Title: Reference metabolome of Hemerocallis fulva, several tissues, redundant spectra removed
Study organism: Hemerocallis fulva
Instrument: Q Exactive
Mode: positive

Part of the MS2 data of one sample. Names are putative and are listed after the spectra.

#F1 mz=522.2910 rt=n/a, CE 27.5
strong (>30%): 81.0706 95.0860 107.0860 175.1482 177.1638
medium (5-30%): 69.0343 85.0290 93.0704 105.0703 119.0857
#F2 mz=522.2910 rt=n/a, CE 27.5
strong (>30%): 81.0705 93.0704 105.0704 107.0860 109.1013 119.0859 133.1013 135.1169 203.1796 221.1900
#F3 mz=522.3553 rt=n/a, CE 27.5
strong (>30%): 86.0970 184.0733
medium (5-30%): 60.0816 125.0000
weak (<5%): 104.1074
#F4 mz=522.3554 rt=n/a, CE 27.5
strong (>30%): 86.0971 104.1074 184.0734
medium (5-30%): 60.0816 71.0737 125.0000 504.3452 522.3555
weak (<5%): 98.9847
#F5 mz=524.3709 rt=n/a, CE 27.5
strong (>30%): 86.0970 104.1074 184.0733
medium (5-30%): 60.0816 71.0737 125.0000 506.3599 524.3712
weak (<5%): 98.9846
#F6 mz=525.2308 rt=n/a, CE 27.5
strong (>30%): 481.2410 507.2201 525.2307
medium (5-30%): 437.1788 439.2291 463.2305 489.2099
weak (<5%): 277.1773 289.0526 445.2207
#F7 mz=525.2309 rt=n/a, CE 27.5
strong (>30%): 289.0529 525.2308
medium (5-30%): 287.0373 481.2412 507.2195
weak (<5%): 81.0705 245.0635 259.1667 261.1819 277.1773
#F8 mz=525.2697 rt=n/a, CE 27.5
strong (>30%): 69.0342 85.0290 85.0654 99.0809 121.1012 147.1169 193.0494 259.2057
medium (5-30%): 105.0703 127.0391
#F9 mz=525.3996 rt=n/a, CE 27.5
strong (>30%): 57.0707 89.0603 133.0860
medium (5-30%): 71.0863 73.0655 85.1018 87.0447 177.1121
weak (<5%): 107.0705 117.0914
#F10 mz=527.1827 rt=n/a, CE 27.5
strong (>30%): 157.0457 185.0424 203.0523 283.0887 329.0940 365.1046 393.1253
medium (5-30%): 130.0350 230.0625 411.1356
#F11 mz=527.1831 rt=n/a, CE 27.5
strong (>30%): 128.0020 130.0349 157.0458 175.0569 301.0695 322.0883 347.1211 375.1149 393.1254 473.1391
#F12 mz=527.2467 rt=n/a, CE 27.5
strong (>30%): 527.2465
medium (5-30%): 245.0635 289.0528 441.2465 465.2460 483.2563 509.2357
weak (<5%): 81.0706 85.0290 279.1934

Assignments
F1 (522.2910): Ion formula C24H44NO11+; adduct and structure open.
Fragment ions: m/z 69.0343 C4H5O+; m/z 81.0706 C6H9+; m/z 85.0290 C4H5O2+; m/z 93.0704 C7H9+; m/z 95.0860 C7H11+; m/z 105.0703 C8H9+; m/z 107.0860 C8H11+; m/z 119.0857 C9H11+; m/z 175.1482 C13H19+; m/z 177.1638 C13H21+
F2 (522.2910): C24H44NO11+; most likely C24H40O11 as [M+NH4]+. No structure assigned.
Fragment ions: m/z 81.0705 C6H9+; m/z 93.0704 C7H9+; m/z 105.0704 C8H9+; m/z 107.0860 C8H11+; m/z 109.1013 C8H13+; m/z 119.0859 C9H11+; m/z 133.1013 C10H13+; m/z 135.1169 C10H15+; m/z 203.1796 C15H23+; m/z 221.1900 C15H25O+
F3 (522.3553): Lipid: LPC 18:1 (C26H52NO7P, [M+H]+).
Fragment ions: m/z 60.0816 C3H10N+; m/z 86.0970 C5H12N+; m/z 125.0000 C2H6O4P+; m/z 184.0733 C5H15NO4P+
F4 (522.3554): Level 3: LPC 18:1 | C26H52NO7P | [M+H]+.
Fragment ions: m/z 60.0816 C3H10N+; m/z 86.0971 C5H12N+; m/z 98.9847 H4O4P+; m/z 104.1074 C5H14NO+; m/z 125.0000 C2H6O4P+; m/z 184.0734 C5H15NO4P+; m/z 504.3452 C26H51NO6P+ (H2O lost); m/z 522.3555 C26H53NO7P+ precursor
F5 (524.3709): lysophosphatidylcholine; LPC 18:0; C26H54NO7P; [M+H]+.
Fragment ions: m/z 60.0816 C3H10N+; m/z 86.0970 C5H12N+; m/z 98.9846 H4O4P+; m/z 104.1074 C5H14NO+; m/z 125.0000 C2H6O4P+; m/z 184.0733 C5H15NO4P+; m/z 506.3599 C26H53NO6P+ (H2O lost); m/z 524.3712 C26H55NO7P+ precursor
F6 (525.2308): C24H38NaO11+; most likely C24H38O11 as [M+Na]+. No structure assigned.
Fragment ions: m/z 277.1773 C15H26NaO3+; m/z 289.0526 C9H14NaO9+; m/z 437.1788 C20H30NaO9+ (C4H8O2 lost); m/z 445.2207 C23H34NaO7+ (CH4O4 lost); m/z 463.2305 C23H36NaO8+ (CH2O3 lost); m/z 481.2410 C23H38NaO9+ (CO2 lost); m/z 507.2201 C24H36NaO10+ (H2O lost); m/z 525.2307 C24H38NaO11+ precursor
F7 (525.2309): C24H38NaO11+; most likely C24H38O11 as [M+Na]+. No structure assigned.
Fragment ions: m/z 81.0705 C6H9+; m/z 245.0635 C8H14NaO7+; m/z 259.1667 C15H24NaO2+; m/z 261.1819 C15H26NaO2+; m/z 277.1773 C15H26NaO3+; m/z 287.0373 C9H12NaO9+; m/z 289.0529 C9H14NaO9+; m/z 481.2412 C23H38NaO9+ (CO2 lost); m/z 507.2195 C24H36NaO10+ (H2O lost); m/z 525.2308 C24H38NaO11+ precursor
F8 (525.2697): Ion formula C27H41O10+; adduct and structure open.
Fragment ions: m/z 69.0342 C4H5O+; m/z 85.0290 C4H5O2+; m/z 85.0654 C5H9O+; m/z 99.0809 C6H11O+; m/z 105.0703 C8H9+; m/z 121.1012 C9H13+; m/z 127.0391 C6H7O3+; m/z 147.1169 C11H15+; m/z 193.0494 C10H9O4+; m/z 259.2057 C18H27O+
F9 (525.3996): Ion formula C27H57O9+; adduct and structure open.
Fragment ions: m/z 57.0707 C4H9+; m/z 71.0863 C5H11+; m/z 73.0655 C4H9O+; m/z 85.1018 C6H13+; m/z 87.0447 C4H7O2+; m/z 89.0603 C4H9O2+; m/z 107.0705 C4H11O3+; m/z 117.0914 C6H13O2+; m/z 133.0860 C6H13O3+; m/z 177.1121 C8H17O4+
F10 (527.1827): No annotation.
F11 (527.1831): Unknown.
F12 (527.2467): Ion formula C24H40NaO11+; adduct and structure open.
Fragment ions: m/z 81.0706 C6H9+; m/z 85.0290 C4H5O2+; m/z 245.0635 C8H14NaO7+; m/z 279.1934 C15H28NaO3+; m/z 289.0528 C9H14NaO9+; m/z 441.2465 C21H38NaO8+ (C3H2O3 lost); m/z 465.2460 C23H38NaO8+ (CH2O3 lost); m/z 483.2563 C23H40NaO9+ (CO2 lost); m/z 509.2357 C24H38NaO10+ (H2O lost); m/z 527.2465 C24H40NaO11+ precursor
